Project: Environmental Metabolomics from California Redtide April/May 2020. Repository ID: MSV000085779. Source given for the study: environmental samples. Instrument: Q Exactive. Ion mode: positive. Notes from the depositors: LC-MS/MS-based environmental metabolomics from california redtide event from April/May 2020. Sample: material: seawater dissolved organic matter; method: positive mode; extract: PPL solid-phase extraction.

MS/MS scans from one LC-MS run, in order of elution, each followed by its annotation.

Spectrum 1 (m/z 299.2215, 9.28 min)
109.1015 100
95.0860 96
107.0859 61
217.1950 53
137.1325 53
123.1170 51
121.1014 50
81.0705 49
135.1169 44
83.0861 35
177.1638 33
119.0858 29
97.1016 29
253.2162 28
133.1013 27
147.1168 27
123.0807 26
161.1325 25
Likely formula C17H30O4 ([M+H]+, ion C17H31O4+).
Fragment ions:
  m/z 81.0705 C6H9+
  m/z 83.0861 C6H11+
  m/z 95.0860 C7H11+
  m/z 97.1016 C7H13+
  m/z 107.0859 C8H11+
  m/z 109.1015 C8H13+
  m/z 119.0858 C9H11+
  m/z 123.1170 C9H15+
  m/z 135.1169 C10H15+
  m/z 137.1325 C10H17+
  m/z 147.1168 C11H15+
  m/z 161.1325 C12H17+
  m/z 177.1638 C13H21+
  m/z 217.1950 C16H25+
  m/z 253.2162 C16H29O2+

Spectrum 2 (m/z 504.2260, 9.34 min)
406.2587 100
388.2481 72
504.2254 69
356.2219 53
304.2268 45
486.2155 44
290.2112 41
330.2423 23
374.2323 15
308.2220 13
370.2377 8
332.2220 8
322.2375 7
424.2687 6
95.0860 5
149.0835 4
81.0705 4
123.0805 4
Ion formula C23H38NO9S+; adduct and structure open.
Fragment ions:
  m/z 95.0860 C7H11+
  m/z 290.2112 C18H28NO2+
  m/z 304.2268 C19H30NO2+
  m/z 308.2220 C18H30NO3+
  m/z 322.2375 C19H32NO3+
  m/z 330.2423 C21H32NO2+
  m/z 332.2220 C20H30NO3+
  m/z 356.2219 C22H30NO3+
  m/z 374.2323 C22H32NO4+
  m/z 406.2587 C23H36NO5+
  m/z 424.2687 C23H38NO6+
  m/z 486.2155 C23H36NO8S+
  m/z 504.2254 C23H38NO9S+ (precursor)

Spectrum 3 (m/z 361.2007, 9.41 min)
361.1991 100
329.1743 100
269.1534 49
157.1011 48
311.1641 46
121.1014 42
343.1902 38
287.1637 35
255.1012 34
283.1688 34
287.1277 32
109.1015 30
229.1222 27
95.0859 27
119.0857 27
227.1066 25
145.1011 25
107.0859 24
No confident match or formula.

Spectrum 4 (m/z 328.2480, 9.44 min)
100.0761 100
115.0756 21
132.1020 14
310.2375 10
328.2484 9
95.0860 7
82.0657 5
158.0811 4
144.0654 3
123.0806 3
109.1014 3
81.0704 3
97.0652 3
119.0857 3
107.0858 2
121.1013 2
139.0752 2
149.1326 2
Ion formula C18H34NO4+; adduct and structure open.
Fragment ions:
  m/z 82.0657 C5H8N+
  m/z 95.0860 C7H11+
  m/z 100.0761 C5H10NO+
  m/z 115.0756 C6H11O2+
  m/z 132.1020 C6H14NO2+
  m/z 310.2375 C18H32NO3+
  m/z 328.2484 C18H34NO4+ (precursor)

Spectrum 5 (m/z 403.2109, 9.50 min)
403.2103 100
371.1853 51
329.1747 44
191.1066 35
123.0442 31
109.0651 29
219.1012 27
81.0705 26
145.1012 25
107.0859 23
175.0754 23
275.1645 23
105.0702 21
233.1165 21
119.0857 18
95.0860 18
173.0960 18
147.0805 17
Ion formula C23H31O6+; adduct and structure open.
Fragment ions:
  m/z 81.0705 C6H9+
  m/z 95.0860 C7H11+
  m/z 105.0702 C8H9+
  m/z 107.0859 C8H11+
  m/z 109.0651 C7H9O+
  m/z 119.0857 C9H11+
  m/z 123.0442 C7H7O2+
  m/z 145.1012 C11H13+
  m/z 147.0805 C10H11O+
  m/z 173.0960 C12H13O+
  m/z 175.0754 C11H11O2+
  m/z 191.1066 C12H15O2+
  m/z 219.1012 C13H15O3+
  m/z 233.1165 C14H17O3+
  m/z 275.1645 C17H23O3+
  m/z 329.1747 C20H25O4+
  m/z 371.1853 C22H27O5+
  m/z 403.2103 C23H31O6+ (precursor)

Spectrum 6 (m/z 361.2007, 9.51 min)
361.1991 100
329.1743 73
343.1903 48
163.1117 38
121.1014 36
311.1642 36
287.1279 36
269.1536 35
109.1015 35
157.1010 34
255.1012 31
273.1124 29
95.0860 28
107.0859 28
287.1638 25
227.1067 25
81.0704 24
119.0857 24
Unknown.

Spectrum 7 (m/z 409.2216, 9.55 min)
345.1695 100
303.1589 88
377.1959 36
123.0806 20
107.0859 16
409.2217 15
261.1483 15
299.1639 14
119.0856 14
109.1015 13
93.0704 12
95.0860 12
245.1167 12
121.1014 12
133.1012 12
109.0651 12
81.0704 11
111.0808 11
Likely formula C22H32O7 ([M+H]+, ion C22H33O7+).
Fragment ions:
  m/z 81.0704 C6H9+
  m/z 93.0704 C7H9+
  m/z 95.0860 C7H11+
  m/z 107.0859 C8H11+
  m/z 109.0651 C7H9O+
  m/z 109.1015 C8H13+
  m/z 111.0808 C7H11O+
  m/z 119.0856 C9H11+
  m/z 245.1167 C15H17O3+
  m/z 261.1483 C16H21O3+
  m/z 299.1639 C19H23O3+
  m/z 303.1589 C18H23O4+
  m/z 345.1695 C20H25O5+
  m/z 377.1959 C21H29O6+
  m/z 409.2217 C22H33O7+ (precursor)

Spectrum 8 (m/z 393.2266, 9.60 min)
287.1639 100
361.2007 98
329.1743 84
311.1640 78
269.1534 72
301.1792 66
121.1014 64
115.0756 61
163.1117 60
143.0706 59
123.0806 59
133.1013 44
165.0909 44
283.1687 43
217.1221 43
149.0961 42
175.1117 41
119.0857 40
Ion formula C22H33O6+; adduct and structure open.
Fragment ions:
  m/z 115.0756 C6H11O2+
  m/z 119.0857 C9H11+
  m/z 143.0706 C7H11O3+
  m/z 149.0961 C10H13O+
  m/z 163.1117 C11H15O+
  m/z 165.0909 C10H13O2+
  m/z 175.1117 C12H15O+
  m/z 217.1221 C14H17O2+
  m/z 283.1687 C19H23O2+
  m/z 287.1639 C18H23O3+
  m/z 311.1640 C20H23O3+
  m/z 329.1743 C20H25O4+
  m/z 361.2007 C21H29O5+

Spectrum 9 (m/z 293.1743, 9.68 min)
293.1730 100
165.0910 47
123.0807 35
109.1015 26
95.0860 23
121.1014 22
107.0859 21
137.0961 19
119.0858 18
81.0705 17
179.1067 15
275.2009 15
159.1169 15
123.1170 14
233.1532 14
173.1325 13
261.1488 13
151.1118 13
Unassigned.

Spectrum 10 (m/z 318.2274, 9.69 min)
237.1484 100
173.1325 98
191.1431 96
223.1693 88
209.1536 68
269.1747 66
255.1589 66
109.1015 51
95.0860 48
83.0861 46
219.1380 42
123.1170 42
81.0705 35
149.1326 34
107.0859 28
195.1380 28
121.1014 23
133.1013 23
Likely formula C16H28O5 ([M+NH4]+, ion C16H32NO5+).
Fragment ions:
  m/z 81.0705 C6H9+
  m/z 83.0861 C6H11+
  m/z 95.0860 C7H11+
  m/z 107.0859 C8H11+
  m/z 109.1015 C8H13+
  m/z 123.1170 C9H15+
  m/z 149.1326 C11H17+
  m/z 173.1325 C13H17+
  m/z 191.1431 C13H19O+
  m/z 209.1536 C13H21O2+
  m/z 219.1380 C14H19O2+
  m/z 223.1693 C14H23O2+
  m/z 237.1484 C14H21O3+
  m/z 255.1589 C14H23O4+
  m/z 269.1747 C15H25O4+

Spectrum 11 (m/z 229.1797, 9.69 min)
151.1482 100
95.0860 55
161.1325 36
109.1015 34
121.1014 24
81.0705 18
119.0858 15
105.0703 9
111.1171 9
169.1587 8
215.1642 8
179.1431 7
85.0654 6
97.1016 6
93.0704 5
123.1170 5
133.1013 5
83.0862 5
Likely formula C13H24O3 ([M+H]+, ion C13H25O3+).
Fragment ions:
  m/z 81.0705 C6H9+
  m/z 83.0862 C6H11+
  m/z 85.0654 C5H9O+
  m/z 93.0704 C7H9+
  m/z 95.0860 C7H11+
  m/z 97.1016 C7H13+
  m/z 105.0703 C8H9+
  m/z 109.1015 C8H13+
  m/z 111.1171 C8H15+
  m/z 119.0858 C9H11+
  m/z 123.1170 C9H15+
  m/z 151.1482 C11H19+
  m/z 161.1325 C12H17+
  m/z 169.1587 C11H21O+
  m/z 179.1431 C12H19O+
  m/z 215.1642 C12H23O3+

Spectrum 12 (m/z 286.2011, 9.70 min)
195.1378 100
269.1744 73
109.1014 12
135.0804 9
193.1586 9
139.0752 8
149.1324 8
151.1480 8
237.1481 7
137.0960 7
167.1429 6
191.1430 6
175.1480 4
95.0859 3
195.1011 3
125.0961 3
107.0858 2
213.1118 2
Ion formula C15H28NO4+; adduct and structure open.
Fragment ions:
  m/z 109.1014 C8H13+
  m/z 135.0804 C9H11O+
  m/z 137.0960 C9H13O+
  m/z 139.0752 C8H11O2+
  m/z 149.1324 C11H17+
  m/z 151.1480 C11H19+
  m/z 167.1429 C11H19O+
  m/z 191.1430 C13H19O+
  m/z 193.1586 C13H21O+
  m/z 195.1378 C12H19O2+
  m/z 237.1481 C14H21O3+
  m/z 269.1744 C15H25O4+

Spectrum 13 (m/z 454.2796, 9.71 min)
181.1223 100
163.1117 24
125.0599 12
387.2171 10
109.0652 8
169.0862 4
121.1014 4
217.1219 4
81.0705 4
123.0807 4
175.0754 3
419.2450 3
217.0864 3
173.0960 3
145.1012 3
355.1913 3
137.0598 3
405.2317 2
Likely formula C24H36O7 ([M+NH4]+, ion C24H40NO7+).
Fragment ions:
  m/z 109.0652 C7H9O+
  m/z 125.0599 C7H9O2+
  m/z 163.1117 C11H15O+
  m/z 169.0862 C9H13O3+
  m/z 181.1223 C11H17O2+
  m/z 387.2171 C23H31O5+

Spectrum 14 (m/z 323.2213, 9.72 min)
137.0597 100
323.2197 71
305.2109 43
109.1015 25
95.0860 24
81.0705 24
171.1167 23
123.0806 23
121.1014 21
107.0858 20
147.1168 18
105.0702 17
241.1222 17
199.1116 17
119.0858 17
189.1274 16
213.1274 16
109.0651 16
No confident match or formula.

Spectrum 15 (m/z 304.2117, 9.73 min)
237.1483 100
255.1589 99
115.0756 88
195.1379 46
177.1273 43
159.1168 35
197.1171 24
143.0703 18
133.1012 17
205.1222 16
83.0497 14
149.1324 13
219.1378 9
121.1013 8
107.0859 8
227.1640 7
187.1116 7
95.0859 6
Ion formula C15H30NO5+; adduct and structure open.
Fragment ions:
  m/z 83.0497 C5H7O+
  m/z 95.0859 C7H11+
  m/z 107.0859 C8H11+
  m/z 115.0756 C6H11O2+
  m/z 143.0703 C7H11O3+
  m/z 149.1324 C11H17+
  m/z 159.1168 C12H15+
  m/z 177.1273 C12H17O+
  m/z 187.1116 C13H15O+
  m/z 195.1379 C12H19O2+
  m/z 205.1222 C13H17O2+
  m/z 219.1378 C14H19O2+
  m/z 227.1640 C13H23O3+
  m/z 237.1483 C14H21O3+
  m/z 255.1589 C14H23O4+

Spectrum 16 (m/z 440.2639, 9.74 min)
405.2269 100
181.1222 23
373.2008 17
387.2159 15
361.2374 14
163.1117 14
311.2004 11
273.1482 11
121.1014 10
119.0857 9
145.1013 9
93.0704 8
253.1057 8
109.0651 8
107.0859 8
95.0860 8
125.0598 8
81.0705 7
Likely formula C23H34O7 ([M+NH4]+, ion C23H38NO7+).
Fragment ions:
  m/z 81.0705 C6H9+
  m/z 93.0704 C7H9+
  m/z 95.0860 C7H11+
  m/z 107.0859 C8H11+
  m/z 109.0651 C7H9O+
  m/z 119.0857 C9H11+
  m/z 125.0598 C7H9O2+
  m/z 145.1013 C11H13+
  m/z 163.1117 C11H15O+
  m/z 181.1222 C11H17O2+
  m/z 311.2004 C21H27O2+
  m/z 361.2374 C22H33O4+
  m/z 373.2008 C22H29O5+
  m/z 405.2269 C23H33O6+

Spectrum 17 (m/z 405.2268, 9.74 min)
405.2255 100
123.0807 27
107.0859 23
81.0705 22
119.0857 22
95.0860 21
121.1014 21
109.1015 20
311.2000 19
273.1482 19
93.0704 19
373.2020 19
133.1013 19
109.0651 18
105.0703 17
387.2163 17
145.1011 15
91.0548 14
Ion formula C23H33O6+; adduct and structure open. Co-elutes with 16, which gives this ion as a fragment: possibly formed in the source.
Fragment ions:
  m/z 81.0705 C6H9+
  m/z 91.0548 C7H7+
  m/z 93.0704 C7H9+
  m/z 95.0860 C7H11+
  m/z 105.0703 C8H9+
  m/z 107.0859 C8H11+
  m/z 109.0651 C7H9O+
  m/z 109.1015 C8H13+
  m/z 119.0857 C9H11+
  m/z 145.1011 C11H13+
  m/z 273.1482 C17H21O3+
  m/z 311.2000 C21H27O2+
  m/z 373.2020 C22H29O5+
  m/z 387.2163 C23H31O5+
  m/z 405.2255 C23H33O6+ (precursor)

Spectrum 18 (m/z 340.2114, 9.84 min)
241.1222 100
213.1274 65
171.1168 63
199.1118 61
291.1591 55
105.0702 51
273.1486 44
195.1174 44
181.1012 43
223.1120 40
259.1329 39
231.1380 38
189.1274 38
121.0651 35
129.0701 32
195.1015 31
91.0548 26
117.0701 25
Ion formula C18H30NO5+; adduct and structure open.
Fragment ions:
  m/z 91.0548 C7H7+
  m/z 105.0702 C8H9+
  m/z 117.0701 C9H9+
  m/z 121.0651 C8H9O+
  m/z 129.0701 C10H9+
  m/z 171.1168 C13H15+
  m/z 181.1012 C14H13+
  m/z 189.1274 C13H17O+
  m/z 195.1015 C11H15O3+
  m/z 195.1174 C15H15+
  m/z 213.1274 C15H17O+
  m/z 223.1120 C16H15O+
  m/z 231.1380 C15H19O2+
  m/z 241.1222 C16H17O2+
  m/z 259.1329 C16H19O3+
  m/z 273.1486 C17H21O3+
  m/z 291.1591 C17H23O4+

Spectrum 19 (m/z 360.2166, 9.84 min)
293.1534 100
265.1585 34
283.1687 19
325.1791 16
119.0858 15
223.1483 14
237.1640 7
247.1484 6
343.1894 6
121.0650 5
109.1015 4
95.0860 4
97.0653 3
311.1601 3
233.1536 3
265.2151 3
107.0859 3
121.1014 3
Likely formula C21H26O4 ([M+NH4]+, ion C21H30NO4+).
Fragment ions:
  m/z 95.0860 C7H11+
  m/z 109.1015 C8H13+
  m/z 119.0858 C9H11+
  m/z 121.0650 C8H9O+
  m/z 223.1483 C17H19+
  m/z 237.1640 C18H21+
  m/z 247.1484 C19H19+
  m/z 265.1585 C19H21O+
  m/z 283.1687 C19H23O2+
  m/z 293.1534 C20H21O2+

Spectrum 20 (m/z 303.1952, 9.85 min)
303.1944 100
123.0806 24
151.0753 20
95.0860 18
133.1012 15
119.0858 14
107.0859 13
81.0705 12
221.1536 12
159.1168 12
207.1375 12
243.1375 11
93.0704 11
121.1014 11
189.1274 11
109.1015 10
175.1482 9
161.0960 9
Ion formula C19H27O3+; adduct and structure open.
Fragment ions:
  m/z 81.0705 C6H9+
  m/z 93.0704 C7H9+
  m/z 95.0860 C7H11+
  m/z 107.0859 C8H11+
  m/z 109.1015 C8H13+
  m/z 119.0858 C9H11+
  m/z 151.0753 C9H11O2+
  m/z 159.1168 C12H15+
  m/z 161.0960 C11H13O+
  m/z 175.1482 C13H19+
  m/z 189.1274 C13H17O+
  m/z 207.1375 C13H19O2+
  m/z 221.1536 C14H21O2+
  m/z 243.1375 C16H19O2+
  m/z 303.1944 C19H27O3+ (precursor)

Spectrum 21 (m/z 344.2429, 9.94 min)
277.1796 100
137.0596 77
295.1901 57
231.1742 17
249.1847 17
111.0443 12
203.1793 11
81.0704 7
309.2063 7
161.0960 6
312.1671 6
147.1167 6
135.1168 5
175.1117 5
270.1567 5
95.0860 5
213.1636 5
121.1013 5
Likely formula C18H30O5 ([M+NH4]+, ion C18H34NO5+).
Possible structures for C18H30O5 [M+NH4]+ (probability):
  11-(2-methoxy-3,4-dimethyl-5-oxofuran-2-yl)undecanoic acid, COC1(CCCCCCCCCCC(=O)O)OC(=O)C(C)=C1C: 21%
  COC(=O)CCCCCCCCCCC1(O)OC(=O)C(C)=C1C: 5%
  methyl 13-oxo-13-(2-oxooxolan-3-yl)tridecanoate, COC(=O)CCCCCCCCCCCC(=O)C1CCOC1=O: 4%
  not listed: 70%
Fragment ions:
  m/z 81.0704 C6H9+
  m/z 95.0860 C7H11+
  m/z 111.0443 C6H7O2+
  m/z 135.1168 C10H15+
  m/z 137.0596 C8H9O2+
  m/z 147.1167 C11H15+
  m/z 161.0960 C11H13O+
  m/z 175.1117 C12H15O+
  m/z 203.1793 C15H23+
  m/z 213.1636 C16H21+
  m/z 231.1742 C16H23O+
  m/z 249.1847 C16H25O2+
  m/z 277.1796 C17H25O3+
  m/z 295.1901 C17H27O4+
  m/z 309.2063 C18H29O4+

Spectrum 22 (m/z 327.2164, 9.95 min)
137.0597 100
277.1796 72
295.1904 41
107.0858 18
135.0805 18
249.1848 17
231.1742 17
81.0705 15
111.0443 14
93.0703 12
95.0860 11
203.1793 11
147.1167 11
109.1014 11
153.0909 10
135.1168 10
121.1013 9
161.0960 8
Likely formula C18H30O5 ([M+H]+, ion C18H31O5+).
Possible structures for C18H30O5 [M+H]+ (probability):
  11-(2-methoxy-3,4-dimethyl-5-oxofuran-2-yl)undecanoic acid, COC1(CCCCCCCCCCC(=O)O)OC(=O)C(C)=C1C: 41%
  COC(=O)CCCCCCCCCCC1(O)OC(=O)C(C)=C1C: 11%
  not listed: 48%
Fragment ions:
  m/z 81.0705 C6H9+
  m/z 93.0703 C7H9+
  m/z 95.0860 C7H11+
  m/z 107.0858 C8H11+
  m/z 109.1014 C8H13+
  m/z 111.0443 C6H7O2+
  m/z 135.0805 C9H11O+
  m/z 135.1168 C10H15+
  m/z 137.0597 C8H9O2+
  m/z 147.1167 C11H15+
  m/z 153.0909 C9H13O2+
  m/z 161.0960 C11H13O+
  m/z 203.1793 C15H23+
  m/z 231.1742 C16H23O+
  m/z 249.1848 C16H25O2+
  m/z 277.1796 C17H25O3+
  m/z 295.1904 C17H27O4+

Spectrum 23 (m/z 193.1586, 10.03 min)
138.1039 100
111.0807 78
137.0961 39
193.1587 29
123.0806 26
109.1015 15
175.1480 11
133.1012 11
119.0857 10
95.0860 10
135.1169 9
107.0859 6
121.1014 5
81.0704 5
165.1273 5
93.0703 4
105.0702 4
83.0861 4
Ion formula C13H21O+; adduct and structure open.
Fragment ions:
  m/z 81.0704 C6H9+
  m/z 83.0861 C6H11+
  m/z 93.0703 C7H9+
  m/z 95.0860 C7H11+
  m/z 105.0702 C8H9+
  m/z 107.0859 C8H11+
  m/z 109.1015 C8H13+
  m/z 111.0807 C7H11O+
  m/z 119.0857 C9H11+
  m/z 135.1169 C10H15+
  m/z 137.0961 C9H13O+
  m/z 165.1273 C11H17O+
  m/z 175.1480 C13H19+
  m/z 193.1587 C13H21O+ (precursor)

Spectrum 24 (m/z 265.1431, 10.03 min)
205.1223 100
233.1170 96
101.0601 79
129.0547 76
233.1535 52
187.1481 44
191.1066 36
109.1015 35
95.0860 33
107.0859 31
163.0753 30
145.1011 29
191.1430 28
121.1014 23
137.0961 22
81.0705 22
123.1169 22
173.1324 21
Likely formula C15H20O4 ([M+H]+, ion C15H21O4+).
Fragment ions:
  m/z 81.0705 C6H9+
  m/z 95.0860 C7H11+
  m/z 101.0601 C5H9O2+
  m/z 107.0859 C8H11+
  m/z 109.1015 C8H13+
  m/z 123.1169 C9H15+
  m/z 129.0547 C6H9O3+
  m/z 137.0961 C9H13O+
  m/z 145.1011 C11H13+
  m/z 163.0753 C10H11O2+
  m/z 173.1324 C13H17+
  m/z 187.1481 C14H19+
  m/z 191.1066 C12H15O2+
  m/z 191.1430 C13H19O+
  m/z 205.1223 C13H17O2+
  m/z 233.1170 C14H17O3+

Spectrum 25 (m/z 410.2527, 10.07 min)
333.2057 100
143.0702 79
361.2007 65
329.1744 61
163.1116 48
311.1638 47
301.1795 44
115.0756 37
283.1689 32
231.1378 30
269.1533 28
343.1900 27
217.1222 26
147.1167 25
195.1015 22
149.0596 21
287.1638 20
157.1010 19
Likely formula C22H32O6 ([M+NH4]+, ion C22H36NO6+).
Fragment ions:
  m/z 115.0756 C6H11O2+
  m/z 143.0702 C7H11O3+
  m/z 147.1167 C11H15+
  m/z 149.0596 C9H9O2+
  m/z 157.1010 C12H13+
  m/z 163.1116 C11H15O+
  m/z 195.1015 C11H15O3+
  m/z 217.1222 C14H17O2+
  m/z 231.1378 C15H19O2+
  m/z 283.1689 C19H23O2+
  m/z 301.1795 C19H25O3+
  m/z 311.1638 C20H23O3+
  m/z 329.1744 C20H25O4+
  m/z 333.2057 C20H29O4+
  m/z 343.1900 C21H27O4+
  m/z 361.2007 C21H29O5+

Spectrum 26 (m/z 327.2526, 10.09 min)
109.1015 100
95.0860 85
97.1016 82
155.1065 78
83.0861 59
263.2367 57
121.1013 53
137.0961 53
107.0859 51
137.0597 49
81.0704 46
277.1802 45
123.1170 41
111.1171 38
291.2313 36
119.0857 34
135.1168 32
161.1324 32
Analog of FA 18:2; mass difference +46.0055, +CH2O2. So [M+H]+ of C19H34O4. The link is tentative.
Fragment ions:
  m/z 81.0704 C6H9+
  m/z 83.0861 C6H11+
  m/z 95.0860 C7H11+
  m/z 97.1016 C7H13+
  m/z 107.0859 C8H11+
  m/z 109.1015 C8H13+
  m/z 111.1171 C8H15+
  m/z 119.0857 C9H11+
  m/z 123.1170 C9H15+
  m/z 135.1168 C10H15+
  m/z 137.0597 C8H9O2+
  m/z 137.0961 C9H13O+
  m/z 155.1065 C9H15O2+
  m/z 161.1324 C12H17+
  m/z 263.2367 C18H31O+
  m/z 291.2313 C19H31O2+

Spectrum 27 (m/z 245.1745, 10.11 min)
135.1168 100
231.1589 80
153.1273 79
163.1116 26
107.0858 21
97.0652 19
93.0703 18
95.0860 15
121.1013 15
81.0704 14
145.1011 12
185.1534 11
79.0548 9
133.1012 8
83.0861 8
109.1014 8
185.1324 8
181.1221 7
Likely formula C13H24O4 ([M+H]+, ion C13H25O4+).
Possible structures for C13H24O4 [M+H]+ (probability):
  Dimethyl undecanedioate, COC(=O)CCCCCCCCCC(=O)OC: 14%
  12-methoxy-12-oxododecanoic acid, COC(=O)CCCCCCCCCCC(=O)O: 4%
  not listed: 82%
Fragment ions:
  m/z 79.0548 C6H7+
  m/z 81.0704 C6H9+
  m/z 83.0861 C6H11+
  m/z 93.0703 C7H9+
  m/z 95.0860 C7H11+
  m/z 97.0652 C6H9O+
  m/z 107.0858 C8H11+
  m/z 109.1014 C8H13+
  m/z 135.1168 C10H15+
  m/z 145.1011 C11H13+
  m/z 153.1273 C10H17O+
  m/z 163.1116 C11H15O+
  m/z 181.1221 C11H17O2+
  m/z 185.1534 C11H21O2+
  m/z 231.1589 C12H23O4+

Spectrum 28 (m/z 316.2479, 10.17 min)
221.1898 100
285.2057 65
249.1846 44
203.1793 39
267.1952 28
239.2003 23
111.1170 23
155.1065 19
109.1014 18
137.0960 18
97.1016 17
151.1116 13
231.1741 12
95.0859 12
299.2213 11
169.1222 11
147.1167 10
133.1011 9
Ion formula C17H34NO4+; adduct and structure open.
Fragment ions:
  m/z 95.0859 C7H11+
  m/z 97.1016 C7H13+
  m/z 109.1014 C8H13+
  m/z 111.1170 C8H15+
  m/z 137.0960 C9H13O+
  m/z 147.1167 C11H15+
  m/z 151.1116 C10H15O+
  m/z 155.1065 C9H15O2+
  m/z 169.1222 C10H17O2+
  m/z 203.1793 C15H23+
  m/z 221.1898 C15H25O+
  m/z 231.1741 C16H23O+
  m/z 239.2003 C15H27O2+
  m/z 249.1846 C16H25O2+
  m/z 267.1952 C16H27O3+
  m/z 285.2057 C16H29O4+
  m/z 299.2213 C17H31O4+

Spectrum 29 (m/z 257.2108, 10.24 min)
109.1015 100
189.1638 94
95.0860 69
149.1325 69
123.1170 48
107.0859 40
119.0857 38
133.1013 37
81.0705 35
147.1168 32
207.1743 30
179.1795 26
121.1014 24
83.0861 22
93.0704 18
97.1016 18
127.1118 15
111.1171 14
Likely formula C15H28O3 ([M+H]+, ion C15H29O3+).
Fragment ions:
  m/z 81.0705 C6H9+
  m/z 83.0861 C6H11+
  m/z 93.0704 C7H9+
  m/z 95.0860 C7H11+
  m/z 97.1016 C7H13+
  m/z 107.0859 C8H11+
  m/z 109.1015 C8H13+
  m/z 111.1171 C8H15+
  m/z 119.0857 C9H11+
  m/z 123.1170 C9H15+
  m/z 127.1118 C8H15O+
  m/z 179.1795 C13H23+
  m/z 189.1638 C14H21+
  m/z 207.1743 C14H23O+
